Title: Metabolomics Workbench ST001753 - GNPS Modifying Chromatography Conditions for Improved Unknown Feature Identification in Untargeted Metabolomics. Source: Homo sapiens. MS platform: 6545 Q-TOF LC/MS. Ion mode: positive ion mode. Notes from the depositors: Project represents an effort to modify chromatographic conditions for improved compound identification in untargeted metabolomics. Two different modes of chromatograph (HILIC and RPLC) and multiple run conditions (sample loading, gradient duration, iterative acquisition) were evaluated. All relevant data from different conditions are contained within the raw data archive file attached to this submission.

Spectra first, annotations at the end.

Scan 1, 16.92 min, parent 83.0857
41.0394=100 <C3H5+ loss of C3H6>
55.0538=95 <C4H7+ loss of C2H4>
53.9392=76
54.9463=23
43.0547=21 <C3H7+ loss of C3H4>
55.9354=13
83.0856=11 <C6H11+ (precursor)>
51.9403=7
Scan 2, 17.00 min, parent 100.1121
44.0502=100 <C2H6N+ loss of C4H8>
55.0544=82 <C4H7+ loss of C2H7N>
71.9294=70
72.9372=64
41.0392=40 <C3H5+ loss of C3H9N>
100.1130=27 <C6H14N+ (precursor)>
58.0294=24
72.0814=22 <C4H10N+ loss of C2H4>
55.9345=21
70.0660=14 <C4H8N+ loss of C2H6>
83.0846=13 <C6H11+ loss of NH3>
71.9527=9
51.9399=9
42.0335=8 <C2H4N+ loss of C4H10>
56.9630=5
58.9546=5
55.9560=5
67.9350=4
59.0068=4
44.0112=3
Scan 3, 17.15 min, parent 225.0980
110.0718=100 <C5H8N3+>
167.0930=27 <C7H11N4O+ loss of C2H2O2>
152.0807=27 <C7H10N3O+ loss of C2H3NO2>
108.0549=24 <C5H6N3+>
195.0858=22 <C8H11N4O2+ loss of CH2O>
122.0711=22 <C6H8N3+>
207.0854=18
60.0447=18 <C2H6NO+>
82.0534=12
208.0686=12
179.0923=11 <C8H11N4O+ loss of CH2O2>
111.0562=10 <C5H7N2O+>
95.0617=9
134.0705=9 <C7H8N3+ loss of C2H5NO3>
93.0440=8 <C5H5N2+>
138.0669=8
145.0488=8
225.0967=8 <C9H13N4O3+ (precursor)>
150.0641=7
69.0437=6
83.0594=6 <C4H7N2+>
179.1128=6
Scan 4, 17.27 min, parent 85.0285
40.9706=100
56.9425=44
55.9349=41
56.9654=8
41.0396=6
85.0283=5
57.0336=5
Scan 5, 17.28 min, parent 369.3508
369.3534=100 <C27H45+ (precursor)>
161.1328=97 <C12H17+>
147.1156=87 <C11H15+>
123.1178=58 <C9H15+>
135.1166=55 <C10H15+>
95.0850=55 <C7H11+>
133.1000=37 <C10H13+>
119.0837=35
83.0856=34 <C6H11+>
111.1154=30 <C8H15+>
287.2702=30
97.0994=29
69.0700=29 <C5H9+>
109.0988=29
215.1787=29 <C16H23+>
121.0994=28
243.2052=27
203.1777=27 <C15H23+>
57.0695=26 <C4H9+>
86.0970=25
175.1464=22 <C13H19+>
81.0686=22 <C6H9+>
Scan 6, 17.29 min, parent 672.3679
313.1855=100
672.3669=74 <C28H50N9O10+ (precursor)>
655.3386=42 <C28H47N8O10+ loss of NH3>
426.2695=40
540.3123=39
360.1865=36
101.0708=29 <C4H9N2O+>
488.2440=27
242.1490=16 <C11H20N3O3+>
247.1012=16
185.1288=10 <C9H17N2O2+>
86.0962=10 <C5H12N+>
398.2745=10
523.2861=9
654.3556=9 <C28H48N9O9+ loss of H2O>
214.1523=8
228.1345=8 <C10H18N3O3+>
356.1912=8
157.1332=7 <C8H17N2O+>
470.2376=7
638.3127=7
339.1617=7
Scan 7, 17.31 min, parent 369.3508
369.3505=100 <C27H45+ (precursor)>
147.1165=72 <C11H15+>
81.0703=61 <C6H9+>
109.1005=59 <C8H13+>
95.0861=58 <C7H11+>
135.1170=53 <C10H15+>
161.1319=44 <C12H17+>
175.1466=28 <C13H19+>
71.0850=27 <C5H11+>
133.1001=26 <C10H13+>
229.1944=24 <C17H25+>
107.0854=23 <C8H11+>
57.0700=23 <C4H9+>
97.1009=22 <C7H13+>
163.1476=21 <C12H19+>
69.0702=19 <C5H9+>
273.2556=18 <C20H33+ loss of C7H12>
119.0858=18 <C9H11+>
149.1343=17
83.0839=16
233.2242=14 <C17H29+>
121.1019=13 <C9H13+>
Scan 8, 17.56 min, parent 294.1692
85.0285=100 <C4H5O2+>
105.0703=20 <C8H9+>
60.0813=14 <C3H10N+>
294.1667=8 <C16H24NO4+ (precursor)>
235.0919=7
120.0792=4 <C8H10N+>
Scan 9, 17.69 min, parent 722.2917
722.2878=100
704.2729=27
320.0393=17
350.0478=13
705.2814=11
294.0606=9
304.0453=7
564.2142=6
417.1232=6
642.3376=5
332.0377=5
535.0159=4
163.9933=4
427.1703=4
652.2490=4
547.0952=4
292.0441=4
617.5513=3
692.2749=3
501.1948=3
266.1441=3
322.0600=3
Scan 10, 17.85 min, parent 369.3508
369.3504=100 <C27H45+ (precursor)>
95.0860=70 <C7H11+>
161.1331=65 <C12H17+>
109.1009=46 <C8H13+>
147.1160=40 <C11H15+>
133.1007=39 <C10H13+>
83.0863=39 <C6H11+>
97.1008=35 <C7H13+>
149.1309=25
81.0703=25 <C6H9+>
57.0705=24 <C4H9+>
175.1467=23 <C13H19+>
55.0532=22 <C4H7+>
71.0862=19 <C5H11+>
119.0862=16 <C9H11+>
219.2089=16 <C16H27+>
193.1955=16 <C14H25+>
244.2119=14
195.1102=14
177.1614=14
135.1149=12
107.0841=12 <C8H11+>
Scan 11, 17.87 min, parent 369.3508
147.1158=100 <C11H15+>
369.3492=89 <C27H45+ (precursor)>
109.1004=75 <C8H13+>
161.1311=62 <C12H17+>
135.1167=56 <C10H15+>
95.0852=45 <C7H11+>
149.1302=35
203.1779=33 <C15H23+>
97.1000=31 <C7H13+>
69.0707=31 <C5H9+>
189.1627=28 <C14H21+>
71.0858=28 <C5H11+>
67.0532=26 <C5H7+>
57.0689=20 <C4H9+>
81.0700=19 <C6H9+>
175.1461=19
105.0693=16 <C8H9+>
179.1801=15 <C13H23+>
123.1164=15 <C9H15+>
84.0436=15
193.0513=15
148.1207=14
Scan 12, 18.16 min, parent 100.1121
55.0548=100 <C4H7+ loss of C2H7N>
44.0502=62 <C2H6N+ loss of C4H8>
72.9368=62
71.9295=47
100.1115=23 <C6H14N+ (precursor)>
55.9346=22
72.0810=15 <C4H10N+ loss of C2H4>
58.0290=14
83.0499=10
83.0851=10 <C6H11+ loss of NH3>
53.0392=8 <C4H5+ loss of C2H9N>
41.0380=8 <C3H5+ loss of C3H9N>
67.0417=8
58.0655=7 <C3H8N+ loss of C3H6>
71.9528=6
56.0498=5 <C3H6N+ loss of C3H8>
56.9366=5
44.0129=4
58.9613=4
43.0538=4 <C3H7+ loss of C3H7N>
55.0169=3
54.0411=3
Scan 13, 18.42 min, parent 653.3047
653.3027=100 <C31H41N8O8+ (precursor)>
251.1489=75
635.2922=48 <C31H39N8O7+ loss of H2O>
437.2281=21
403.1607=21
110.0711=17 <C5H8N3+>
625.3063=17 <C30H41N8O7+ loss of CO>
166.0603=16 <C7H8N3O2+>
234.1223=14 <C12H16N3O2+>
566.2685=13 <C28H36N7O6+ loss of C3H5NO2>
568.2104=11 <C26H30N7O8+ loss of C5H11N>
324.1458=10
386.1330=9
636.2964=7
223.1527=7 <C10H23O5+>
540.2216=7
522.2075=6
467.2204=6
607.2972=5 <C30H39N8O6+ loss of CH2O2>
252.1527=5
224.1163=4 <C14H14N3+>
453.1873=4
Scan 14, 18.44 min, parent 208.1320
162.1273=100 <C11H16N+ loss of CH2O2>
106.0654=44 <C7H8N+>
107.0729=11 <C7H9N+•>
190.1225=9 <C12H16NO+ loss of H2O>
120.9732=8
208.1332=7 <C12H18NO2+ (precursor)>
120.0804=6 <C8H10N+ loss of C4H8O2>
67.0546=4 <C5H7+>
93.0574=4
80.0529=3
Scan 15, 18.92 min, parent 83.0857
55.0546=100 <C4H7+ loss of C2H4>
41.0395=93 <C3H5+ loss of C3H6>
56.0498=39
53.9392=19
54.9468=18
53.0388=11 <C4H5+ loss of C2H6>
43.0190=4
41.0644=3
Scan 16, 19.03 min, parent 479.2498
247.1434=100 <C14H19N2O2+>
72.0815=84 <C4H10N+>
219.1475=80 <C13H19N2O+>
233.1119=59 <C9H17N2O5+>
120.0799=57 <C8H10N+>
70.0655=13 <C4H8N+>
220.1540=11 <C10H22NO4+>
234.1142=6
86.0986=6
248.1433=6 <C18H18N+>
129.0988=5
93.0706=5 <C7H9+>
136.0743=5
200.1340=5
171.0776=5
281.1327=5 <C10H21N2O7+>
380.1844=5
365.2157=4 <C18H29N4O4+>
301.1821=4
60.0564=4
138.9646=4
474.1899=4
Scan 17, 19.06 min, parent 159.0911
132.0805=100 <C9H10N+ loss of HCN>
57.9349=80
98.9613=65
130.0646=43 <C9H8N+ loss of CH3N>
115.0544=39 <C9H7+ loss of CH4N2>
142.0647=31 <C10H8N+ loss of NH3>
117.0564=29 <C8H7N+•>
96.9373=26
140.0492=18
52.9482=14
69.0189=12
105.0697=12 <C8H9+ loss of C2H2N2>
116.0454=9
54.9455=9
44.0586=9
143.0732=9
56.9425=9
56.9635=8
127.8822=6
68.9821=6
83.0589=6
55.9347=5
Scan 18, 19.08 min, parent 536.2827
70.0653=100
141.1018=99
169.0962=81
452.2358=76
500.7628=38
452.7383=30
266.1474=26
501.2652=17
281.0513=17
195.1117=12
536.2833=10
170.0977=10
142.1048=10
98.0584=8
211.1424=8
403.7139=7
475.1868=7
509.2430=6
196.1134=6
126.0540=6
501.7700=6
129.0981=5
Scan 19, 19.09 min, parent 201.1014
159.0911=100 <C10H11N2+ loss of C2H2O>
132.0803=52 <C9H10N+ loss of C3H3NO>
142.0643=25 <C10H8N+ loss of C2H5NO>
67.9350=13
168.8645=11
158.0799=10
130.0652=10 <C9H8N+ loss of C3H5NO>
84.9593=8
201.1011=7 <C12H13N2O+ (precursor)>
157.9714=6
156.0803=6 <C11H10N+ loss of CH3NO>
97.0620=5
43.0183=5 <C2H3O+>
169.0320=5
182.8558=4
143.0703=4
115.0498=4
183.9811=4
55.0541=3
133.0242=3
86.0960=3
157.8747=3
Scan 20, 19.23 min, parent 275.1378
172.1110=100 <C12H14N+>
84.0807=86 <C5H10N+>
130.0651=43 <C9H8N+>
229.1321=37 <C14H17N2O+ loss of CH2O2>
130.0849=29 <C6H12NO2+>
257.1269=28 <C15H17N2O2+ loss of H2O>
211.1219=23 <C14H15N2+ loss of CH2O2 + H2O>
102.0909=20 <C5H12NO+>
158.0580=8
169.0741=7
196.0990=6
166.9874=6
41.0402=5
157.0849=5 <C8H13O3+>
188.0137=5
56.0492=5 <C3H6N+>
173.1168=5
164.8705=4
55.0552=4 <C4H7+>
70.0281=4 <C3H4NO+>
211.9764=4
72.0809=4
Scan 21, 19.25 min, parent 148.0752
130.0649=100 <C9H8N+ loss of H2O>
55.0180=36 <C3H3O+ loss of C6H7N>
106.0650=23 <C7H8N+ loss of C2H2O>
103.0541=21 <C8H7+ loss of CH3NO>
120.0808=20 <C8H10N+ loss of CO>
148.0790=13
77.0386=12 <C6H5+ loss of C3H5NO>
79.0552=9 <C6H7+ loss of C3H3NO>
120.0453=7 <C7H6NO+ loss of C2H4>
92.0517=7
119.0708=6
65.0392=5 <C5H5+ loss of C4H5NO>
94.0631=4
133.0535=3
Scan 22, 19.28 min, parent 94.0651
77.0388=100 <C6H5+ loss of NH3>
51.0230=30 <C4H3+ loss of C2H5N>
67.0286=15
94.0646=13 <C6H8N+ (precursor)>
40.0189=7 <C2H2N+ loss of C4H6>
67.0404=7
66.0477=3
75.9453=3
Scan 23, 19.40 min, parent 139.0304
103.0545=100 <C8H7+ loss of HCl>
77.0388=84 <C6H5+ loss of C2H3Cl>
104.0621=15 <C8H8+•>
110.9999=12 <C6H4Cl+ loss of C2H4>
55.0543=12 <C4H7+ loss of C4HCl>
102.0467=9
75.0225=8
43.0180=7
139.0298=6 <C8H8Cl+ (precursor)>
83.0492=5
57.0332=5
68.9971=4
95.0518=4
43.0543=4
81.0696=4
60.9873=3
111.0552=3
Scan 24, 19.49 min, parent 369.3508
369.3508=100 <C27H45+ (precursor)>
161.1320=79 <C12H17+>
95.0859=78 <C7H11+>
147.1161=71 <C11H15+>
135.1163=55 <C10H15+>
109.1010=50 <C8H13+>
81.0692=48 <C6H9+>
71.0853=26 <C5H11+>
123.1177=25 <C9H15+>
97.1017=23 <C7H13+>
57.0702=21 <C4H9+>
217.1926=20
69.0697=20 <C5H9+>
133.0992=19
175.1470=18 <C13H19+>
67.0543=17 <C5H7+>
121.1008=17 <C9H13+>
219.2081=16
189.1629=14 <C14H21+>
159.1173=13 <C12H15+>
205.1944=13 <C15H25+>
215.1776=13 <C16H23+>
Scan 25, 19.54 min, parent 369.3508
109.1010=100 <C8H13+>
369.3485=89 <C27H45+ (precursor)>
147.1164=87 <C11H15+>
161.1314=82 <C12H17+>
135.1165=61 <C10H15+>
175.1474=44 <C13H19+>
57.0700=34 <C4H9+>
55.0541=32 <C4H7+>
95.0856=31 <C7H11+>
71.0870=31
85.1009=28 <C6H13+>
233.2243=28 <C17H29+>
83.0864=24 <C6H11+>
149.1314=24 <C11H17+>
259.2413=23 <C19H31+>
119.0854=22 <C9H11+>
86.0977=21
69.0709=20 <C5H9+>
178.1218=18
215.1791=18 <C16H23+>
203.1752=18
177.1660=18

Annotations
1 (83.0857): Composition C6H11+; not identified further.
2 (100.1121): Likely formula C6H13N ([M+H]+, ion C6H14N+). Confidence 0.96.
Possible structures for C6H13N [M+H]+ (probability): CC1CCCCN1: 0.23; 4-Methylpiperidine, CC1CCNCC1: 0.06; Hexamethyleneimine, C1CCCNCC1: 0.05; Cyclohexylamine, NC1CCCCC1: 0.05; none of these: 0.61
3 (225.0980): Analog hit: Ser-His | NC(CO)C(=O)NC(Cc1cnc[nH]1)C(=O)O | [M+H]+ | delta -18.0106 | -H2O. (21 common, 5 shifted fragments) That gives C9H13N4O3+. The scaffold is a hypothesis.
4 (85.0285): Not annotated.
5 (369.3508): Level 4: C27H45+.
6 (672.3679): Likely formula C28H49N9O10 ([M+H]+, ion C28H50N9O10+).
7 (369.3508): Composition C27H45+; not identified further. Confidence 1.00.
8 (294.1692): Composition C16H24NO4+; not identified further. Likely class: Fatty Acyls.
9 (722.2917): Not annotated.
10 (369.3508): Composition C27H45+; not identified further. Likely class: Steroids and steroid derivatives.
11 (369.3508): Composition C27H45+; not identified further.
12 (100.1121): Likely formula C6H13N ([M+H]+, ion C6H14N+).
Possible structures for C6H13N [M+H]+ (probability): CC1CCCCN1: 0.23; 4-Methylpiperidine, CC1CCNCC1: 0.06; Hexamethyleneimine, C1CCCNCC1: 0.05; Cyclohexylamine, NC1CCCCC1: 0.05; none of these: 0.61
13 (653.3047): Likely formula C31H40N8O8 ([M+H]+, ion C31H41N8O8+).
Possible structures for C31H40N8O8 [M+H]+ (probability): CCC(C)C1NC(=O)C(Cc2cnc[nH]2)NC(=O)C(Cc2c[nH]c3ccccc23)NC(=O)C(CCC(=O)O)NC(=O)C(CO)NC1=O (in silico): 0.11; CC(C)CC1NC(=O)C(Cc2cnc[nH]2)NC(=O)C(Cc2c[nH]c3ccccc23)NC(=O)C(CCC(=O)O)NC(=O)C(CO)NC1=O (in silico): 0.05; none of these: 0.84
14 (208.1320): Composition C12H18NO2+; not identified further.
15 (83.0857): Composition C6H11+; not identified further.
16 (479.2498): Likely formula C23H34N4O7 ([M+H]+, ion C23H35N4O7+). Confidence 0.97.
Possible structures for C23H34N4O7 [M+H]+ (probability): CC(C)C(N)C(=O)NC(Cc1ccccc1)C(=O)NC(C(=O)NC(CC(=O)O)C(=O)O)C(C)C (in silico): 0.14; none of these: 0.86
17 (159.0911): Composition C10H11N2+; not identified further. Possibly formed in the source.
18 (536.2827): Not annotated.
19 (201.1014): Composition C12H13N2O+; not identified further.
20 (275.1378): Likely formula C15H18N2O3 ([M+H]+, ion C15H19N2O3+). Confidence 0.96.
21 (148.0752): Likely formula C9H9NO ([M+H]+, ion C9H10NO+). Confidence 0.73.
22 (94.0651): Composition C6H8N+; not identified further.
23 (139.0304): Tentative composition C8H8Cl+.
24 (369.3508): Formula only (level 4): ion C27H45+; adduct uncertain.
25 (369.3508): Precursor ion composition C27H45+; no structure assigned.
